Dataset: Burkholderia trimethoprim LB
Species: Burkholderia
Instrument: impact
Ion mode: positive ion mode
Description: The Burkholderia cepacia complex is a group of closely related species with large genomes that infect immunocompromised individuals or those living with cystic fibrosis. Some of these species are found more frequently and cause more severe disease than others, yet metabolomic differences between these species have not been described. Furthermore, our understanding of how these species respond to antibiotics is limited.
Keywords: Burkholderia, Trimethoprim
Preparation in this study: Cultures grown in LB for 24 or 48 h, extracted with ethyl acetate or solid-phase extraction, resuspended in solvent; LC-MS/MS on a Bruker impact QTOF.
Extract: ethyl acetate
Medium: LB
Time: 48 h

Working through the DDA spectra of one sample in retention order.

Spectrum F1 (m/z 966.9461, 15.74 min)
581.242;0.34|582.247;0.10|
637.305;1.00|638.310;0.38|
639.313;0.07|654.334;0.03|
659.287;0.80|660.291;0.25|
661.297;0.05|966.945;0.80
Unassigned.

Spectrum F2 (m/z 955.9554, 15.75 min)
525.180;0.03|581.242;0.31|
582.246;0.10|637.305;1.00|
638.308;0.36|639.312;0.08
Unassigned.

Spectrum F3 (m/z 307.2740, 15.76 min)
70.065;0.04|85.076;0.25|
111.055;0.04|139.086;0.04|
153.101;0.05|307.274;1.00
C19H35N2O+ fits the precursor and fragments; [M+H]+ of C19H34N2O. Structure not assigned.
Peak formulas, by exact mass: 70.065: C4H8N+; 85.076: C4H9N2+; 111.055: C5H7N2O+ loss of C14H28; 139.086: C7H11N2O+ loss of C12H24; 153.101: C8H13N2O+ loss of C11H22; 307.274: C19H35N2O+ (precursor)

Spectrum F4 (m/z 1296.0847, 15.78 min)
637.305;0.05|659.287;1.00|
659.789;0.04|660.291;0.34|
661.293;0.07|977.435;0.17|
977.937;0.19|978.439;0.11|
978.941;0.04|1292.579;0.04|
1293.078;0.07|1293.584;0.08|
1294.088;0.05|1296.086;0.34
No annotation.

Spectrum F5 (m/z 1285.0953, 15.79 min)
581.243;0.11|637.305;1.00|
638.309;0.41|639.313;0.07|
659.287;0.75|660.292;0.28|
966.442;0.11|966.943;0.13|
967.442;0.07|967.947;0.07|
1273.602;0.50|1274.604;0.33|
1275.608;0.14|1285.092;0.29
Unknown.

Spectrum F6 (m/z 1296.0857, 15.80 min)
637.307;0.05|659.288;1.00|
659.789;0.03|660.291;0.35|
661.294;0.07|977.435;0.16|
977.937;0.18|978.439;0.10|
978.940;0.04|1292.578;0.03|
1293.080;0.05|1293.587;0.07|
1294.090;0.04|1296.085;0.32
Unknown.

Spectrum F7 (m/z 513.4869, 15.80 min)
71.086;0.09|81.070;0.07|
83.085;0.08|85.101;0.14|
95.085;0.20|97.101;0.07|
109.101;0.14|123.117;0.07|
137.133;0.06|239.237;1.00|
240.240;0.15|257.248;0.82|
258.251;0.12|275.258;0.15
Ion formula C32H65O4+; adduct and structure open.
Peak formulas, by exact mass: 71.086: C5H11+; 81.070: C6H9+; 83.085: C6H11+; 85.101: C6H13+; 95.085: C7H11+; 97.101: C7H13+; 109.101: C8H13+; 123.117: C9H15+; 137.133: C10H17+; 239.237: C16H31O+; 257.248: C16H33O2+; 275.258: C16H35O3+

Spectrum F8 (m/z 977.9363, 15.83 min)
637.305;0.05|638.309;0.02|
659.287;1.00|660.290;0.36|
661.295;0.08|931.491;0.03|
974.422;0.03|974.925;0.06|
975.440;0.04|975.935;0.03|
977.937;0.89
Unknown.
